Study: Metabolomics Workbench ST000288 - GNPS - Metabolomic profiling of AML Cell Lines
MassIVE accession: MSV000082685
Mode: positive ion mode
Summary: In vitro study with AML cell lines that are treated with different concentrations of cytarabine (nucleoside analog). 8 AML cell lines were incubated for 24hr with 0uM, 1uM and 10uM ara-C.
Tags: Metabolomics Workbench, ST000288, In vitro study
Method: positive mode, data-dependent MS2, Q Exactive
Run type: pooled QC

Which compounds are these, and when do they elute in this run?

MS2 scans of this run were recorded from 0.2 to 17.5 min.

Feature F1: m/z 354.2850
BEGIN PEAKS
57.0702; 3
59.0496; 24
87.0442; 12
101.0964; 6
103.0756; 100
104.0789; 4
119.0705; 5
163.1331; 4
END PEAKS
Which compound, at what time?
C17H40NO6+; most likely C17H36O6 as [M+NH4]+. No structure assigned. Likely class: Organooxygen compounds. Elutes at 12.4 min.
Annotated peaks: m/z 59.0496 C3H7O+; m/z 87.0442 C4H7O2+; m/z 101.0964 C6H13O+; m/z 103.0756 C5H11O2+; m/z 119.0705 C5H11O3+
Possible structures for C17H36O6 [M+NH4]+ (probability): 37% CCCCOCCOCCOCOCCOCCOCCCC; 63% something else

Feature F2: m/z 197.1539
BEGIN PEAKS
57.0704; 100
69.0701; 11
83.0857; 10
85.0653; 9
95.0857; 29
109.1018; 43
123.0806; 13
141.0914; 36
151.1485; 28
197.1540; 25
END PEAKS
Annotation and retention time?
Ion formula C12H21O2+; adduct and structure open. Elutes at 12.8 min.
Annotated peaks: m/z 57.0704 C4H9+; m/z 69.0701 C5H9+; m/z 83.0857 C6H11+; m/z 85.0653 C5H9O+; m/z 95.0857 C7H11+; m/z 109.1018 C8H13+ loss of C4H8O2; m/z 123.0806 C8H11O+ loss of C4H10O; m/z 141.0914 C8H13O2+ loss of C4H8; m/z 151.1485 C11H19+ loss of CH2O2; m/z 197.1540 C12H21O2+ precursor

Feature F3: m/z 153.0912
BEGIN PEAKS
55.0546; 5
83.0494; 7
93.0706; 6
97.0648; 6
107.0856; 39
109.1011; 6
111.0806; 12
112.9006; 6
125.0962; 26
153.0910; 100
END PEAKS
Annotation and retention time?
Ion formula C9H13O2+; adduct and structure open. Elutes at 12.9 min.
Annotated peaks: m/z 55.0546 C4H7+ loss of C5H6O2; m/z 83.0494 C5H7O+ loss of C4H6O; m/z 93.0706 C7H9+ loss of C2H4O2; m/z 97.0648 C6H9O+ loss of C3H4O; m/z 107.0856 C8H11+ loss of CH2O2; m/z 109.1011 C8H13+ loss of CO2; m/z 111.0806 C7H11O+ loss of C2H2O; m/z 125.0962 C8H13O+ loss of CO; m/z 153.0910 C9H13O2+ precursor

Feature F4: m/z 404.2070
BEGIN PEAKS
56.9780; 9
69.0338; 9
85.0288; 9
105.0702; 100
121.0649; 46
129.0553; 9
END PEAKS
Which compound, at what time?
C22H30NO6+; most likely C22H26O6 as [M+NH4]+. No structure assigned. Elutes at 12.1 min.
Annotated peaks: m/z 69.0338 C4H5O+; m/z 85.0288 C4H5O2+; m/z 105.0702 C8H9+; m/z 121.0649 C8H9O+; m/z 129.0553 C6H9O3+
Possible structures for C22H26O6 [M+NH4]+ (probability): 47% Cc1ccc(C2OC3COC(c4ccc(C)cc4)OC3C(C(O)CO)O2)cc1; 9% Cc1ccc(C2OCC(C(O)C(O)C3COC(c4ccc(C)cc4)O3)O2)cc1; 4% Cc1ccccc1C1OC2COC(c3ccccc3C)OC2C(C(O)CO)O1; 3% Cc1ccc(C2OCC(C3OC(c4ccc(C)cc4)OC3C(O)CO)O2)cc1; 37% something else

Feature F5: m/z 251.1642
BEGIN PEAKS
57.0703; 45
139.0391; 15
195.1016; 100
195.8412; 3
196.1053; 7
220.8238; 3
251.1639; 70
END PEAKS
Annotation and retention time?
Ion formula C15H23O3+; adduct and structure open. Likely class: Benzene and substituted derivatives. May be an in-source fragment. Elutes at 12.9 min.
Annotated peaks: m/z 57.0703 C4H9+; m/z 139.0391 C7H7O3+; m/z 195.1016 C11H15O3+ loss of C4H8; m/z 251.1639 C15H23O3+ precursor

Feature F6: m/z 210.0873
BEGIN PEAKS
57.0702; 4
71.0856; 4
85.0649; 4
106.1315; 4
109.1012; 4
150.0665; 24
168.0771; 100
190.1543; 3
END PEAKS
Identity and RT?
C9H12N3O3+; most likely C9H11N3O3 as [M+H]+. No structure assigned. Elutes at 12.2 min.
Annotated peaks: m/z 150.0665 C7H8N3O+ loss of C2H4O2; m/z 168.0771 C7H10N3O2+ loss of C2H2O

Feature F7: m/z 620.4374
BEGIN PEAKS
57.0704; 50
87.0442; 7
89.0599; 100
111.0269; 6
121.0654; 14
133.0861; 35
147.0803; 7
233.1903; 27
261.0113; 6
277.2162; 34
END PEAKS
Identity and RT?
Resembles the [M+NH4]+ spectrum of Nonoxynol-9 (CCCCCCCCCc1ccc(OCCOCCOCCOCCOCCOCCOCCOCCOCCO)cc1, m/z 634.4525); the precursor differs by -CH2. Likely C32H58O10, observed as [M+NH4]+. The link is tentative. Elutes at 12.2 min.
Annotated peaks: m/z 57.0704 C4H9+; m/z 87.0442 C4H7O2+; m/z 89.0599 C4H9O2+; m/z 121.0654 C8H9O+; m/z 133.0861 C6H13O3+; m/z 147.0803 C10H11O+; m/z 233.1903 C16H25O+; m/z 277.2162 C18H29O2+

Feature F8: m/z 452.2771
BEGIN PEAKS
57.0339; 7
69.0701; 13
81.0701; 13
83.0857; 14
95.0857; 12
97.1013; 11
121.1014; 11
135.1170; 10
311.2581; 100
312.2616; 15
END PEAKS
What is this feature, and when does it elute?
LPE 16:1, C21H42NO7P, [M+H]+; lysophosphatidylethanolamine by its class-specific fragments. The chain is known only by its carbons and double bonds. Elutes at 12.6 min.
Annotated peaks: m/z 57.0339 C3H5O+; m/z 69.0701 C5H9+; m/z 81.0701 C6H9+; m/z 83.0857 C6H11+; m/z 95.0857 C7H11+; m/z 97.1013 C7H13+; m/z 121.1014 C9H13+; m/z 135.1170 C10H15+; m/z 311.2581 C19H35O3+

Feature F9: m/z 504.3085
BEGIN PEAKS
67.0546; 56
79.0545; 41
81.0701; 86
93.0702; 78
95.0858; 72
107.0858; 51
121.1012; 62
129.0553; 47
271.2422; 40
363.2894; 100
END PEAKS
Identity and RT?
lysophosphatidylethanolamine; LPE 20:3; C25H46NO7P; [M+H]+. Elutes at 12.2 min.
Annotated peaks: m/z 67.0546 C5H7+; m/z 79.0545 C6H7+; m/z 81.0701 C6H9+; m/z 93.0702 C7H9+; m/z 95.0858 C7H11+; m/z 107.0858 C8H11+; m/z 121.1012 C9H13+; m/z 129.0553 C6H9O3+; m/z 271.2422 C20H31+; m/z 363.2894 C23H39O3+

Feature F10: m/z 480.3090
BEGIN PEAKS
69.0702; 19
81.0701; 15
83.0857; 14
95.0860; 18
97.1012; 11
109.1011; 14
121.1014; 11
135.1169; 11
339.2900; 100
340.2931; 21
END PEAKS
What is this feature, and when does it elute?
Ion formula C23H47NO7P+; adduct and structure open. Likely class: Glycerophospholipids. Elutes at 12.5 min.
Annotated peaks: m/z 69.0702 C5H9+; m/z 81.0701 C6H9+; m/z 83.0857 C6H11+; m/z 95.0860 C7H11+; m/z 97.1012 C7H13+; m/z 109.1011 C8H13+; m/z 121.1014 C9H13+; m/z 135.1169 C10H15+; m/z 339.2900 C21H39O3+

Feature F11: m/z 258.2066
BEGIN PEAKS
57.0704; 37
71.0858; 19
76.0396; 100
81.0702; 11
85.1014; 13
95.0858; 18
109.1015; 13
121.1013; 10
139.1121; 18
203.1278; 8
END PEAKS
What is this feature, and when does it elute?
Putatively N-Lauroylglycine (C14H27NO3, [M+H]+): CCCCCCCCCCCC(=O)NCC(=O)O Branching and double-bond position are not determined by this spectrum. Class: Organic acids and derivatives > Carboxylic acids and derivatives. Elutes at 13.0 min.
Annotated peaks: m/z 57.0704 C4H9+; m/z 71.0858 C5H11+; m/z 76.0396 C2H6NO2+; m/z 81.0702 C6H9+; m/z 85.1014 C6H13+; m/z 95.0858 C7H11+; m/z 109.1015 C8H13+

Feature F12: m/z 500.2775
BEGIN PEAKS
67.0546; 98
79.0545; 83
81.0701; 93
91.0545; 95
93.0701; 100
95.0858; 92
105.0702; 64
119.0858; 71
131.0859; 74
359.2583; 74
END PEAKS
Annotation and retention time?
Fragments are those of a lysophosphatidylethanolamine. Mass fits LPE 20:5, C25H42NO7P, as [M+H]+. Elutes at 12.5 min.
Annotated peaks: m/z 67.0546 C5H7+; m/z 79.0545 C6H7+; m/z 81.0701 C6H9+; m/z 91.0545 C7H7+; m/z 93.0701 C7H9+; m/z 95.0858 C7H11+; m/z 105.0702 C8H9+; m/z 119.0858 C9H11+; m/z 131.0859 C10H11+; m/z 359.2583 C23H35O3+

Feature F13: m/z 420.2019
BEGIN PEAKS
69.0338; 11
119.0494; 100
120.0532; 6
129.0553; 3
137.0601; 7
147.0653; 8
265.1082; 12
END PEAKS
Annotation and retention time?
C22H30NO7+; most likely C22H26O7 as [M+NH4]+. No structure assigned. Likely class: Benzene and substituted derivatives. Elutes at 11.9 min.
Annotated peaks: m/z 69.0338 C4H5O+; m/z 119.0494 C8H7O+; m/z 137.0601 C8H9O2+; m/z 147.0653 C6H11O4+; m/z 265.1082 C14H17O5+

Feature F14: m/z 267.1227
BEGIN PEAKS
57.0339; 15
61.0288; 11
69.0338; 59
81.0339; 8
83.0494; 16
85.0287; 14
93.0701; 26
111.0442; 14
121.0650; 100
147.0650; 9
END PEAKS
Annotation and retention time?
Ion formula C14H19O5+; adduct and structure open. Elutes at 12.1 min.
Annotated peaks: m/z 57.0339 C3H5O+; m/z 61.0288 C2H5O2+; m/z 69.0338 C4H5O+; m/z 81.0339 C5H5O+; m/z 83.0494 C5H7O+; m/z 85.0287 C4H5O2+; m/z 93.0701 C7H9+; m/z 111.0442 C6H7O2+; m/z 121.0650 C8H9O+; m/z 147.0650 C6H11O4+
Possible structures for C14H20O6 [M+H-H2O]+ (probability): 6% Cc1ccc(C2OC(CO)C(O)C(C(O)CO)O2)cc1; 6% Cc1ccc(C2OCC(O)C(C(O)C(O)CO)O2)cc1; 88% something else

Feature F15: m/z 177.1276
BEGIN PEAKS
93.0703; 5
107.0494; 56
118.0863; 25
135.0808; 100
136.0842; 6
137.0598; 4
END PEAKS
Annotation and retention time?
Ion formula C12H17O+; adduct and structure open. Elutes at 11.9 min.
Annotated peaks: m/z 93.0703 C7H9+ loss of C5H8O; m/z 107.0494 C7H7O+ loss of C5H10; m/z 135.0808 C9H11O+ loss of C3H6
Possible structures for C12H16O [M+H]+ (probability): 9% 1-but-3-enyl-4-ethoxybenzene, C=CCCc1ccc(OCC)cc1; 3% 6-propan-2-yl-3,4-dihydro-2H-chromene, CC(C)c1ccc2c(c1)CCCO2; 88% something else

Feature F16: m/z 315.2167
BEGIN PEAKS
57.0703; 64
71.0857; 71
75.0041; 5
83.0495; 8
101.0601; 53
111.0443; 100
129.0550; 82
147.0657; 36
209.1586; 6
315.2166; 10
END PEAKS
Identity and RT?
Ion formula C17H31O5+; adduct and structure open. Elutes at 12.4 min.
Annotated peaks: m/z 57.0703 C4H9+; m/z 71.0857 C5H11+; m/z 83.0495 C5H7O+; m/z 101.0601 C5H9O2+; m/z 111.0443 C6H7O2+; m/z 129.0550 C6H9O3+; m/z 147.0657 C6H11O4+; m/z 315.2166 C17H31O5+ precursor

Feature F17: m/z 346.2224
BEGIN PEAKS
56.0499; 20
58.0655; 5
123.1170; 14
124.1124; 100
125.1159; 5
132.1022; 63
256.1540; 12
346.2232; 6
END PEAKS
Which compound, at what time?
Precursor ion composition C17H32NO6+; no structure assigned. Elutes at 12.2 min.
Annotated peaks: m/z 56.0499 C3H6N+; m/z 58.0655 C3H8N+; m/z 123.1170 C9H15+; m/z 124.1124 C8H14N+; m/z 132.1022 C6H14NO2+; m/z 256.1540 C13H22NO4+ loss of C4H10O2; m/z 346.2232 C17H32NO6+ precursor

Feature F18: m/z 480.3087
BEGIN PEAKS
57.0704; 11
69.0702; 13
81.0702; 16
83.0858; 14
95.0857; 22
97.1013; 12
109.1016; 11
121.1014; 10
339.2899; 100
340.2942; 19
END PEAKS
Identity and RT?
Lipid: LPE 18:1 (C23H46NO7P, [M+H]+). Elutes at 12.9 min.
Annotated peaks: m/z 57.0704 C4H9+; m/z 69.0702 C5H9+; m/z 81.0702 C6H9+; m/z 83.0858 C6H11+; m/z 95.0857 C7H11+; m/z 97.1013 C7H13+; m/z 109.1016 C8H13+; m/z 121.1014 C9H13+; m/z 339.2899 C21H39O3+

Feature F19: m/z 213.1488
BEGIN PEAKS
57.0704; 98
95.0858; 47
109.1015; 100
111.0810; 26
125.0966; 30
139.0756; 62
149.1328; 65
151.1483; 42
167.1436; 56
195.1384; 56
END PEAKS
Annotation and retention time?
C12H21O3+; most likely C12H20O3 as [M+H]+. No structure assigned. Elutes at 12.4 min.
Annotated peaks: m/z 57.0704 C4H9+; m/z 95.0858 C7H11+; m/z 109.1015 C8H13+; m/z 111.0810 C7H11O+; m/z 125.0966 C8H13O+ loss of C4H8O2; m/z 139.0756 C8H11O2+ loss of C4H10O; m/z 149.1328 C11H17+ loss of CH2O2 + H2O; m/z 151.1483 C11H19+ loss of CH2O3; m/z 167.1436 C11H19O+ loss of CH2O2; m/z 195.1384 C12H19O2+ loss of H2O

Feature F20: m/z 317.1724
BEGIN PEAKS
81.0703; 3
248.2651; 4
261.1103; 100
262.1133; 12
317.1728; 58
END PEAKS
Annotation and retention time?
Ion formula C17H26NaO4+; adduct and structure open. Elutes at 13.1 min.
Annotated peaks: m/z 261.1103 C13H18NaO4+ loss of C4H8; m/z 317.1728 C17H26NaO4+ precursor

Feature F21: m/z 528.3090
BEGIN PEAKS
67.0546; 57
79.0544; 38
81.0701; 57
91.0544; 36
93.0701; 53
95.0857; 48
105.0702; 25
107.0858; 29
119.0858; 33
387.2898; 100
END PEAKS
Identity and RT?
[M+H]+ of LPE 22:5, C27H46NO7P (rule-based lipid annotation). Elutes at 13.2 min.
Annotated peaks: m/z 67.0546 C5H7+; m/z 79.0544 C6H7+; m/z 81.0701 C6H9+; m/z 91.0544 C7H7+; m/z 93.0701 C7H9+; m/z 95.0857 C7H11+; m/z 105.0702 C8H9+; m/z 107.0858 C8H11+; m/z 119.0858 C9H11+; m/z 387.2898 C25H39O3+

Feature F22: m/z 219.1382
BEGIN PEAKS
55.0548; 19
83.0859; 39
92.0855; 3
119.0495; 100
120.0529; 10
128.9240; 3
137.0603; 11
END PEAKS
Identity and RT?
Ion formula C14H19O2+; adduct and structure open. Elutes at 12.8 min.
Annotated peaks: m/z 55.0548 C4H7+; m/z 83.0859 C6H11+; m/z 119.0495 C8H7O+; m/z 137.0603 C8H9O2+ loss of C6H10
Possible structures for C14H18O2 [M+H]+ (probability): 7% 2-(cyclohexyloxymethyl)benzaldehyde, O=Cc1ccccc1COC1CCCCC1; 7% CCC=CCCOC(=O)c1ccc(C)cc1 (in silico); 4% [(Z)-hex-3-enyl] 2-methylbenzoate, CCC=CCCOC(=O)c1ccccc1C; 82% something else

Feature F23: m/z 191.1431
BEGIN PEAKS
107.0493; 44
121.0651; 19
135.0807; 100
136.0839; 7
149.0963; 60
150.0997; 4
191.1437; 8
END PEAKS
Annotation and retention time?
Ion formula C13H19O+; adduct and structure open. Elutes at 12.5 min.
Annotated peaks: m/z 107.0493 C7H7O+ loss of C6H12; m/z 121.0651 C8H9O+ loss of C5H10; m/z 135.0807 C9H11O+ loss of C4H8; m/z 149.0963 C10H13O+ loss of C3H6; m/z 191.1437 C13H19O+ precursor

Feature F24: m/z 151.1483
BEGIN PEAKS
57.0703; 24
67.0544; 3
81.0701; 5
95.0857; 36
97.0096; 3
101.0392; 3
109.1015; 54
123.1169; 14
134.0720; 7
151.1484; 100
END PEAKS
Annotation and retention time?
Ion formula C11H19+; adduct and structure open. Elutes at 12.5 min.
Annotated peaks: m/z 57.0703 C4H9+ loss of C7H10; m/z 67.0544 C5H7+ loss of C6H12; m/z 81.0701 C6H9+ loss of C5H10; m/z 95.0857 C7H11+ loss of C4H8; m/z 109.1015 C8H13+ loss of C3H6; m/z 123.1169 C9H15+ loss of C2H4; m/z 151.1484 C11H19+ precursor

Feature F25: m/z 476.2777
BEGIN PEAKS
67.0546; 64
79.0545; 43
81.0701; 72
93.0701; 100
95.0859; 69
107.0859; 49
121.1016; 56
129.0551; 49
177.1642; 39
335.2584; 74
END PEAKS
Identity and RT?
[M+H]+ of LPE 18:3, C23H42NO7P (rule-based lipid annotation). Elutes at 12.6 min.
Annotated peaks: m/z 67.0546 C5H7+; m/z 79.0545 C6H7+; m/z 81.0701 C6H9+; m/z 93.0701 C7H9+; m/z 95.0859 C7H11+; m/z 107.0859 C8H11+; m/z 121.1016 C9H13+; m/z 129.0551 C6H9O3+; m/z 177.1642 C13H21+; m/z 335.2584 C21H35O3+

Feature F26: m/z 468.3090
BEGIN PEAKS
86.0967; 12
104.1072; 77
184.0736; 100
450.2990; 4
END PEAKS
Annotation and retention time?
Level 3: LPC 14:0 | C22H46NO7P | [M+H]+. Elutes at 12.6 min.
Annotated peaks: m/z 86.0967 C5H12N+; m/z 104.1072 C5H14NO+; m/z 184.0736 C5H15NO4P+

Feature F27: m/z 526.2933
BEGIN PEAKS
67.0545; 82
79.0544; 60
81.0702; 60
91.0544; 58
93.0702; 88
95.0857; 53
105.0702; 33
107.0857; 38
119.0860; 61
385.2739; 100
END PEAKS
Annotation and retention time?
lysophosphatidylethanolamine; LPE 22:6; C27H44NO7P; [M+H]+. Elutes at 12.6 min.
Annotated peaks: m/z 67.0545 C5H7+; m/z 79.0544 C6H7+; m/z 81.0702 C6H9+; m/z 91.0544 C7H7+; m/z 93.0702 C7H9+; m/z 95.0857 C7H11+; m/z 105.0702 C8H9+; m/z 107.0857 C8H11+; m/z 119.0860 C9H11+; m/z 385.2739 C25H37O3+

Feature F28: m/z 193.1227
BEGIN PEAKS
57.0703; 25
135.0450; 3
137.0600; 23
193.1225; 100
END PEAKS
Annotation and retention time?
C12H17O2+; most likely C12H16O2 as [M+H]+. No structure assigned. Likely class: Benzene and substituted derivatives. Elutes at 12.6 min.
Annotated peaks: m/z 57.0703 C4H9+; m/z 135.0450 C8H7O2+ loss of C4H10; m/z 137.0600 C8H9O2+ loss of C4H8; m/z 193.1225 C12H17O2+ precursor
Possible structures for C12H16O2 [M+H]+ (probability): 10% 3-tert-butyl-4-methoxybenzaldehyde, COc1ccc(C=O)cc1C(C)(C)C; 5% 5-tert-butyl-2-methoxybenzaldehyde, COc1ccc(C(C)(C)C)cc1C=O; 85% something else

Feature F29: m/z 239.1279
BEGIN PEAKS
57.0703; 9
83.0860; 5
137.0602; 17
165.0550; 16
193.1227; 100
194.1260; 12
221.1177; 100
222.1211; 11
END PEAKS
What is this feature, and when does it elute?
C13H19O4+; most likely C13H18O4 as [M+H]+. No structure assigned. Elutes at 13.1 min.
Annotated peaks: m/z 57.0703 C4H9+; m/z 83.0860 C6H11+; m/z 137.0602 C8H9O2+; m/z 165.0550 C9H9O3+ loss of C4H10O; m/z 193.1227 C12H17O2+ loss of CH2O2; m/z 221.1177 C13H17O3+ loss of H2O

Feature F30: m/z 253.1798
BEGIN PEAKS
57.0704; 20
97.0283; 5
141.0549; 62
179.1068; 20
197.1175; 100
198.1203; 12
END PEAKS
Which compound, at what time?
C15H25O3+; most likely C15H24O3 as [M+H]+. No structure assigned. Elutes at 13.2 min.
Annotated peaks: m/z 57.0704 C4H9+; m/z 97.0283 C5H5O2+; m/z 141.0549 C7H9O3+; m/z 179.1068 C11H15O2+ loss of C4H10O; m/z 197.1175 C11H17O3+ loss of C4H8
Possible structures for C15H24O3 [M+H]+ (probability): 9% 5,7-ditert-butyl-8-oxabicyclo[3.2.1]octane-3,6-dione, CC(C)(C)C1C(=O)C2(C(C)(C)C)CC(=O)CC1O2; 4% CC(C)(C)CC(=O)C=CC=CC(=O)OC(C)(C)C (in silico); 87% something else

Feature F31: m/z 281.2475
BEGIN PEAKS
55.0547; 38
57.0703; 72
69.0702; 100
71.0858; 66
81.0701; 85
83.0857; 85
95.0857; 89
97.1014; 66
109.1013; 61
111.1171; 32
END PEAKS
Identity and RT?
Ion formula C18H33O2+; adduct and structure open. Likely class: Fatty Acyls. Elutes at 13.0 min.
Annotated peaks: m/z 55.0547 C4H7+; m/z 57.0703 C4H9+; m/z 69.0702 C5H9+; m/z 71.0858 C5H11+; m/z 81.0701 C6H9+; m/z 83.0857 C6H11+; m/z 95.0857 C7H11+; m/z 97.1014 C7H13+; m/z 109.1013 C8H13+; m/z 111.1171 C8H15+

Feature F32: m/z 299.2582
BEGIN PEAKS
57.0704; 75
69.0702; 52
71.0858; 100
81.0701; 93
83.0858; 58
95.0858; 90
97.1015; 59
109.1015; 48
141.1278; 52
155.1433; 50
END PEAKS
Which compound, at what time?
C18H35O3+; most likely C18H34O3 as [M+H]+. No structure assigned. Likely class: Fatty Acyls. Elutes at 13.0 min.
Annotated peaks: m/z 57.0704 C4H9+; m/z 69.0702 C5H9+; m/z 71.0858 C5H11+; m/z 81.0701 C6H9+; m/z 83.0858 C6H11+; m/z 95.0858 C7H11+; m/z 97.1015 C7H13+; m/z 109.1015 C8H13+; m/z 141.1278 C9H17O+; m/z 155.1433 C10H19O+
Possible structures for C18H34O3 [M+H]+ (probability): 46% 9-Oxooctadecanoic acid, CCCCCCCCCC(=O)CCCCCCCC(=O)O; 5% 10-Oxooctadecanoic acid, CCCCCCCCC(=O)CCCCCCCCC(=O)O; 4% FA 18:1+1O, CCCCCCCCC1OC1CCCCCCCC(=O)O; 45% something else

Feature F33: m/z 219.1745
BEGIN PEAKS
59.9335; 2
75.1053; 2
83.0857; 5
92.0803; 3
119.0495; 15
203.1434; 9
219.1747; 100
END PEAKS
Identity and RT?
C15H23O+; most likely C15H22O as [M+H]+. No structure assigned. Elutes at 12.8 min.
Annotated peaks: m/z 83.0857 C6H11+; m/z 119.0495 C8H7O+; m/z 203.1434 C14H19O+ loss of CH4; m/z 219.1747 C15H23O+ precursor

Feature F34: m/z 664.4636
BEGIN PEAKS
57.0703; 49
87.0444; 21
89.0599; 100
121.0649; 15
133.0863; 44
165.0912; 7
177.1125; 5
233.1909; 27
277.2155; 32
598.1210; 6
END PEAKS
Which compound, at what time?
C34H66NO11+; most likely C34H62O11 as [M+NH4]+. No structure assigned. Elutes at 13.2 min.
Annotated peaks: m/z 57.0703 C4H9+; m/z 87.0444 C4H7O2+; m/z 89.0599 C4H9O2+; m/z 121.0649 C8H9O+; m/z 133.0863 C6H13O3+; m/z 165.0912 C10H13O2+; m/z 177.1125 C8H17O4+; m/z 233.1909 C16H25O+
Possible structures for C34H62O11 [M+NH4]+ (probability): 48% Oxtoxynol-10, CC(C)(C)CC(C)(C)c1ccc(OCCOCCOCCOCCOCCOCCOCCOCCOCCOCCO)cc1; 10% CCCCCCCCc1ccc(OCCOCCOCCOCCOCCOCCOCCOCCOCCOCCO)cc1; 42% something else

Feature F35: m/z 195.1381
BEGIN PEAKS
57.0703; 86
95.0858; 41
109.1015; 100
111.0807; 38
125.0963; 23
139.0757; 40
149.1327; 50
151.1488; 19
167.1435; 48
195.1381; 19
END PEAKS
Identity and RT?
Ion formula C12H19O2+; adduct and structure open. Elutes at 12.4 min.
Annotated peaks: m/z 57.0703 C4H9+; m/z 95.0858 C7H11+; m/z 109.1015 C8H13+ loss of C4H6O2; m/z 111.0807 C7H11O+ loss of C5H8O; m/z 125.0963 C8H13O+ loss of C4H6O; m/z 139.0757 C8H11O2+ loss of C4H8; m/z 149.1327 C11H17+ loss of CH2O2; m/z 151.1488 C11H19+ loss of CO2; m/z 167.1435 C11H19O+ loss of CO; m/z 195.1381 C12H19O2+ precursor

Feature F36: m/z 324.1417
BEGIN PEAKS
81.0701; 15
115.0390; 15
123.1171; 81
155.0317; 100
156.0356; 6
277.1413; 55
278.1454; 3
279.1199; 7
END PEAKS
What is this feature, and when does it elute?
C14H23NNaO6+; most likely C14H23NO6 as [M+Na]+. No structure assigned. Likely class: Fatty Acyls. Elutes at 13.1 min.
Annotated peaks: m/z 81.0701 C6H9+; m/z 115.0390 C5H7O3+; m/z 123.1171 C9H15+; m/z 155.0317 C5H8NaO4+; m/z 279.1199 C13H20NaO5+ loss of CH3NO
